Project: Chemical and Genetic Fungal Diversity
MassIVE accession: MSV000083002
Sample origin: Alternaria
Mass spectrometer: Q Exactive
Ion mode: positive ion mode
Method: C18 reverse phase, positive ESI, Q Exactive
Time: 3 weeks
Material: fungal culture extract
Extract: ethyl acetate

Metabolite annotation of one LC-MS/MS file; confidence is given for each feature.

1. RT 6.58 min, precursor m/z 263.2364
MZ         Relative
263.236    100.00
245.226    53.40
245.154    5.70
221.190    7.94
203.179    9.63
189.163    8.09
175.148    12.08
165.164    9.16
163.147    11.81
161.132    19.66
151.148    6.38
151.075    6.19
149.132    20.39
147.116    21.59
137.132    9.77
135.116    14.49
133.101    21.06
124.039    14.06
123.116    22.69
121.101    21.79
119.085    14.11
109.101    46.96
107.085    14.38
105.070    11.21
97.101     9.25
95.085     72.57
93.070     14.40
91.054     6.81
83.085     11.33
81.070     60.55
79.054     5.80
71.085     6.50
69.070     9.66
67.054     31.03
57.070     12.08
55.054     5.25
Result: Assigned ions: 245.226 C18H29+, 123.116 C9H15+, 109.101 C8H13+, 95.085 C7H11+, 81.070 C6H9+, 67.054 C5H7+. Ion formula C18H31O+; adduct and structure open. Likely class: Fatty Acyls. (p = 1.00)

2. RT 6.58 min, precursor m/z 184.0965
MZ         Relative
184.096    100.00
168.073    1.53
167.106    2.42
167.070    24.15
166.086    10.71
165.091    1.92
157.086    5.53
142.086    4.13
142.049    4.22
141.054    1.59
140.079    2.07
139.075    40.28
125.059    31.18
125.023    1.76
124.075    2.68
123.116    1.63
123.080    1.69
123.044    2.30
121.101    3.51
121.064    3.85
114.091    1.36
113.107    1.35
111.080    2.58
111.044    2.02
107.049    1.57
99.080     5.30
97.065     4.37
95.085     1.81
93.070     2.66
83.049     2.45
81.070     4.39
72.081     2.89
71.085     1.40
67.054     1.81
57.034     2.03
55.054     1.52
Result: Ion C9H14NO3+, likely [M+H]+ of C9H13NO3; structure open. (p = 0.91).
Possible structures for C9H13NO3 [M+H]+ (probability): 15% 3-Aipta, CC(=O)C1=C(O)C(C(C)C)NC1=O; 85% none of these

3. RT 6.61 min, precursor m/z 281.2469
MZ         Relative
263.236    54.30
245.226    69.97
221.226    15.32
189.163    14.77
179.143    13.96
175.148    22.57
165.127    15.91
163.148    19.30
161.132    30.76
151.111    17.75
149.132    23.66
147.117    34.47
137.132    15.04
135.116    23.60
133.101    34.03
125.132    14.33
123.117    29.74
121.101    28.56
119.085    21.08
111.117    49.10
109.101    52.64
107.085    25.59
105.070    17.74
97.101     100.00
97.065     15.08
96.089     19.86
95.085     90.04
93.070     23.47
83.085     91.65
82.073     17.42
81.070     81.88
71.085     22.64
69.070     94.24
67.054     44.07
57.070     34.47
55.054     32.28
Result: Ion formula C18H33O2+; adduct and structure open. (p = 1.00)

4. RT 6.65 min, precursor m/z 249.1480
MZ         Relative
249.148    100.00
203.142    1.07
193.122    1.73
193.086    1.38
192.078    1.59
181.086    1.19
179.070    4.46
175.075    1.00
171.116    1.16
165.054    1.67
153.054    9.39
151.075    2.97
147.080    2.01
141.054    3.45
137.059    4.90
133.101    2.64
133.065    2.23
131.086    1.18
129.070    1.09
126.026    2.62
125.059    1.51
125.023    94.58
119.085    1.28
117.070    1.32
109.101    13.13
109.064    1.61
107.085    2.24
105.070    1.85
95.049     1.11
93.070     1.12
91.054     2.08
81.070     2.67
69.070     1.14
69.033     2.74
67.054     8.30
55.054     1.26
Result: Fragment formulas: 153.054 C8H9O3+, 125.023 C6H5O3+, 109.101 C8H13+. Ion formula C15H21O3+; adduct and structure open. (p = 1.00)

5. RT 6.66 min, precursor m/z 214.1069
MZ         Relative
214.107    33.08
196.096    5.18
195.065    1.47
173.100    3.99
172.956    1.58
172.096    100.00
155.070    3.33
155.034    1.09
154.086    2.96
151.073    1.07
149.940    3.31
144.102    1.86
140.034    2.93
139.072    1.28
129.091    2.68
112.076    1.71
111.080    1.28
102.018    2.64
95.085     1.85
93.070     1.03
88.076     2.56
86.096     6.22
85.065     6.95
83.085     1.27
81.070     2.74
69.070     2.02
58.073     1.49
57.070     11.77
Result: Ion formula C10H16NO4+; adduct and structure open. May be an in-source fragment. (p = 1.00)

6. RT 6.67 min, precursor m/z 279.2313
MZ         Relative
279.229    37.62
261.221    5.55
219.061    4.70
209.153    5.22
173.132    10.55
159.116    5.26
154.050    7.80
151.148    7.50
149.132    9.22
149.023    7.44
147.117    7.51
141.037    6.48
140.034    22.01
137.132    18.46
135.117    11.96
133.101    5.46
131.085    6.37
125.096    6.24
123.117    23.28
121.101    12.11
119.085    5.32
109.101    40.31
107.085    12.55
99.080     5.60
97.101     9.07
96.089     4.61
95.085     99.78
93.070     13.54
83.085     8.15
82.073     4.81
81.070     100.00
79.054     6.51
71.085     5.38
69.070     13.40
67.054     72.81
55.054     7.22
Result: Ion formula C18H31O2+; adduct and structure open. Likely class: Fatty Acyls. (p = 1.00)

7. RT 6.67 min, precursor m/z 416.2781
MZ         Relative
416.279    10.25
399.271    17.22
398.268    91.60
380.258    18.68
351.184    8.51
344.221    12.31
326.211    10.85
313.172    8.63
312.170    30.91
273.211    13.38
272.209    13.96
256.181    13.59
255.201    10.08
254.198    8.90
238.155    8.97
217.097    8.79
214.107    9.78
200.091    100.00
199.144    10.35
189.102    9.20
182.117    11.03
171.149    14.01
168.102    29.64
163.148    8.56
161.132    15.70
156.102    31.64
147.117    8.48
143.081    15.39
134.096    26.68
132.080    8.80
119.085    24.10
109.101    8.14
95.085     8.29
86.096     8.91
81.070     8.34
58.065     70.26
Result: Ion C25H38NO4+, likely [M+H]+ of C25H37NO4; structure open. (p = 0.97).
Possible structures for C25H37NO4 [M+H]+ (probability): 27% CC1CC(C)C2C(C=CC(C3(C)OC3C)C2C(=O)C2=C(O)C(C(C)C)N(C)C2=O)C1; 73% none of these

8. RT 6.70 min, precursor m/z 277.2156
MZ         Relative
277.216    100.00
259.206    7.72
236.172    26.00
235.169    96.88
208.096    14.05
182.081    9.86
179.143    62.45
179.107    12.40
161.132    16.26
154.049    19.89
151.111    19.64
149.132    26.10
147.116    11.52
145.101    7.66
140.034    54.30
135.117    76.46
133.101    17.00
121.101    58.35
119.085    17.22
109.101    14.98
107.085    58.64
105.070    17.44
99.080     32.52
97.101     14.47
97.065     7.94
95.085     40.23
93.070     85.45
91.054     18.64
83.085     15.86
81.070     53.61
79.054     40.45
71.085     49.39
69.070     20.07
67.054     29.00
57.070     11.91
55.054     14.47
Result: Fragment formulas: 235.169 C15H23O2+, 135.117 C10H15+, 93.070 C7H9+. Ion formula C18H29O2+; adduct and structure open. May be an in-source fragment. (p = 1.00)

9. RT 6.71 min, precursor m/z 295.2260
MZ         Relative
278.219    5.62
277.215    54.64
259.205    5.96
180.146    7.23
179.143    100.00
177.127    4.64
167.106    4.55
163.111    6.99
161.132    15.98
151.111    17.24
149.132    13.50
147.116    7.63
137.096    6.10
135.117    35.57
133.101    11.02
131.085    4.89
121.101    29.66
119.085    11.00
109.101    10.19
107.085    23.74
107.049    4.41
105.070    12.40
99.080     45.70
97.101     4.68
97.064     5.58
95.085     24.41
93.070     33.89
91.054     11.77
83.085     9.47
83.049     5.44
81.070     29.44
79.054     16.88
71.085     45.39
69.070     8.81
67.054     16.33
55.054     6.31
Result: Fragments: 277.215 C18H29O2+, 179.143 C12H19O+. Ion C18H31O3+, likely [M+H]+ of C18H30O3; structure open. (p = 0.91)

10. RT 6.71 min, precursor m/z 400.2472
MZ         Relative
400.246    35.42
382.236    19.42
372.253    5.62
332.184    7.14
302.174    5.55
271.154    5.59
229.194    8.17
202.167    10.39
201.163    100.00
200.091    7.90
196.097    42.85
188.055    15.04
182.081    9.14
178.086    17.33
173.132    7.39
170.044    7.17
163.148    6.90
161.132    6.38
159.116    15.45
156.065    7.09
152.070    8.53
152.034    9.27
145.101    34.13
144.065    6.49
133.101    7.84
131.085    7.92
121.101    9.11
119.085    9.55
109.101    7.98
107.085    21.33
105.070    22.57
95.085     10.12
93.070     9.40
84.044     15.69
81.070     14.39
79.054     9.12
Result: C24H33NO4, [M+H]+: Altersetin or an isomer (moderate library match). C1=CC(C=CC=CC)C(C)(C(O)=C2C(=O)C(C(C)O)N=C2O)C2CCC(C)CC12 The isomer CC=CC=CC1C=CC2CC(C)CCC2C1(C)C(=O)c1c(O)[nH]c(C(C)O)c1O fits about as well.

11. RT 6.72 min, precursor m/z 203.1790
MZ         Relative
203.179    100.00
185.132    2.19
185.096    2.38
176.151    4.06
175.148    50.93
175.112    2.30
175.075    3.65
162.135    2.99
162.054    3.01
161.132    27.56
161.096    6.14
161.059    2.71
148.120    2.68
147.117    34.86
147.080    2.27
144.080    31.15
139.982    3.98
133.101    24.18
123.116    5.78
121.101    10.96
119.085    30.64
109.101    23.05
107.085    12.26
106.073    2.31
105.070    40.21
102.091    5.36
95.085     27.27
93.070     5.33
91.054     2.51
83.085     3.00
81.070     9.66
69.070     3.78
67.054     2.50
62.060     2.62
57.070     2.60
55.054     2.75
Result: Ion formula C15H23+; adduct and structure open. (p = 1.00)

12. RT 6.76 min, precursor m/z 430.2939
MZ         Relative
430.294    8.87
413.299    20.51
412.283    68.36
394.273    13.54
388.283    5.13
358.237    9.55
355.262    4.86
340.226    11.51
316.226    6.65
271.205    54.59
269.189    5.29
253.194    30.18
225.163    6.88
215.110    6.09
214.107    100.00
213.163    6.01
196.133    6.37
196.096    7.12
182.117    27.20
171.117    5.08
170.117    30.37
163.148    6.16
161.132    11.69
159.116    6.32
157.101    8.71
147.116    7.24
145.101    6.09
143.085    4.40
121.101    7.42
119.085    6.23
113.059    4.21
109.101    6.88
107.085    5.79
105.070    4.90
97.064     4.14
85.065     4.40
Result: C26H39NO4, [M+H]+: C1(C(=O)c2c(O)c(C(C)CC)n(C)c2O)C2C(C)CC(C)CC2C=CC1C1(C)OC1C or an isomer (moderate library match).

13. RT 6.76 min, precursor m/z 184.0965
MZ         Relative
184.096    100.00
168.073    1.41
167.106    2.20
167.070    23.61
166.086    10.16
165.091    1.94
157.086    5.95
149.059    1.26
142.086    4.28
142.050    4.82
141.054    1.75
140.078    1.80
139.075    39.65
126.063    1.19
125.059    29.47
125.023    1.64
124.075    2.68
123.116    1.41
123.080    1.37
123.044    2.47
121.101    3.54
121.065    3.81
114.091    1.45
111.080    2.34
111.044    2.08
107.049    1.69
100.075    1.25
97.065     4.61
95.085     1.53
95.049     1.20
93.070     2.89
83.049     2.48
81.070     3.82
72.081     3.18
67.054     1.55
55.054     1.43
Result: Main product ions: 167.070 C9H11O3+, 166.086 C9H12NO2+, 139.075 C8H11O2+, 125.059 C7H9O2+. Ion C9H14NO3+, likely [M+H]+ of C9H13NO3; structure open. (p = 0.92).
Possible structures for C9H13NO3 [M+H]+ (probability): 15% 3-Aipta, CC(=O)C1=C(O)C(C(C)C)NC1=O; 85% none of these

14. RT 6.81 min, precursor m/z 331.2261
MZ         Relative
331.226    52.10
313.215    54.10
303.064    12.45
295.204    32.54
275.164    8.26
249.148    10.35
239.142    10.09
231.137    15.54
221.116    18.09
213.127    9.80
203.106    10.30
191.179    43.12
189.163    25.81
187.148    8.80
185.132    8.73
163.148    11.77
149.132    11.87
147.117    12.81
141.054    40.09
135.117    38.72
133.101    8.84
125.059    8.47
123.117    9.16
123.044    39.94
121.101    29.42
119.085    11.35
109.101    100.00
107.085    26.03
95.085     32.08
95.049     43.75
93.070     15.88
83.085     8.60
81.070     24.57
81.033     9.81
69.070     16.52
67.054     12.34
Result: Fragments: 313.215 C21H29O2+, 109.101 C8H13+, 95.049 C6H7O+. Ion formula C21H31O3+; adduct and structure open. Likely class: Prenol lipids. (p = 1.00)

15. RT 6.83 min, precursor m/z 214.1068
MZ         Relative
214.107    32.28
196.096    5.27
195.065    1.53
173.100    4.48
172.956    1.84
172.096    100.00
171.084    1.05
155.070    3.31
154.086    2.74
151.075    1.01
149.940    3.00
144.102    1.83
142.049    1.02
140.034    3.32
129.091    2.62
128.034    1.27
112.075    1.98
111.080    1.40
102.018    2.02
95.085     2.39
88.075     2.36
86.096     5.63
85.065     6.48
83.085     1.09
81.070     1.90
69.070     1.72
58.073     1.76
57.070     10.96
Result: Ion formula C10H16NO4+; adduct and structure open. (p = 1.00)

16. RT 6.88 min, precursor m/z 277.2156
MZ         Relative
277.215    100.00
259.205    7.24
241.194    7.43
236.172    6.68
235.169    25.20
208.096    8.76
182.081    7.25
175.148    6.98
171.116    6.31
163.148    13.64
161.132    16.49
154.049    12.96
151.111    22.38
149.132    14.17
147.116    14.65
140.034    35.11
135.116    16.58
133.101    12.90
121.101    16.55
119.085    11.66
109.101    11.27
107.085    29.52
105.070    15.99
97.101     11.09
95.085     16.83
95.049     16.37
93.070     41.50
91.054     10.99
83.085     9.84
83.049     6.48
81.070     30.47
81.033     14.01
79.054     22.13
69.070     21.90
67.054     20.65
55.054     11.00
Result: Ion formula C18H29O2+; adduct and structure open. (p = 1.00)

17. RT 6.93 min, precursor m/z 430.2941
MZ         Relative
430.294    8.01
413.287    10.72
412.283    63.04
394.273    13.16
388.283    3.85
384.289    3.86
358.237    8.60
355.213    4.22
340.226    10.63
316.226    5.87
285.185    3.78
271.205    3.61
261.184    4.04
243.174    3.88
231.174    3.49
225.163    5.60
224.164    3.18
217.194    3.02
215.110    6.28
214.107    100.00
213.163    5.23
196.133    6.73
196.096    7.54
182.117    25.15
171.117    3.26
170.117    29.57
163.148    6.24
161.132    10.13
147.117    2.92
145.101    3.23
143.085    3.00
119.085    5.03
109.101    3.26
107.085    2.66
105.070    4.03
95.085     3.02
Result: C26H39NO4, [M+H]+, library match (level 2). SMILES CCC(C)c1c(O)c(C(=O)C2C3C(C)CC(C)CC3C=CC2C2(C)OC2C)c(O)n1C

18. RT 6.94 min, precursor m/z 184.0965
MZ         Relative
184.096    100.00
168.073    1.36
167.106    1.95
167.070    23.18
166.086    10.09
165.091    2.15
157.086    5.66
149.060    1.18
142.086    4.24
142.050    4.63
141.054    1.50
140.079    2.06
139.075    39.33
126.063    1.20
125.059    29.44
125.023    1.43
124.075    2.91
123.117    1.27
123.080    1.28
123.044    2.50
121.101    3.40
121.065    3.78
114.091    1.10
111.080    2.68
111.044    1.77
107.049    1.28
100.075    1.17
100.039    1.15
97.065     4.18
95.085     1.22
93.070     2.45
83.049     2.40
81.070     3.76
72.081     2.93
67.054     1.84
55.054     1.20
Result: Fragment formulas: 167.070 C9H11O3+, 166.086 C9H12NO2+, 157.086 C8H13O3+, 142.050 C6H8NO3+, 139.075 C8H11O2+, 125.059 C7H9O2+. Ion C9H14NO3+, likely [M+H]+ of C9H13NO3; structure open. (p = 0.91).
Possible structures for C9H13NO3 [M+H]+ (probability): 15% 3-Aipta, CC(=O)C1=C(O)C(C(C)C)NC1=O; 85% none of these
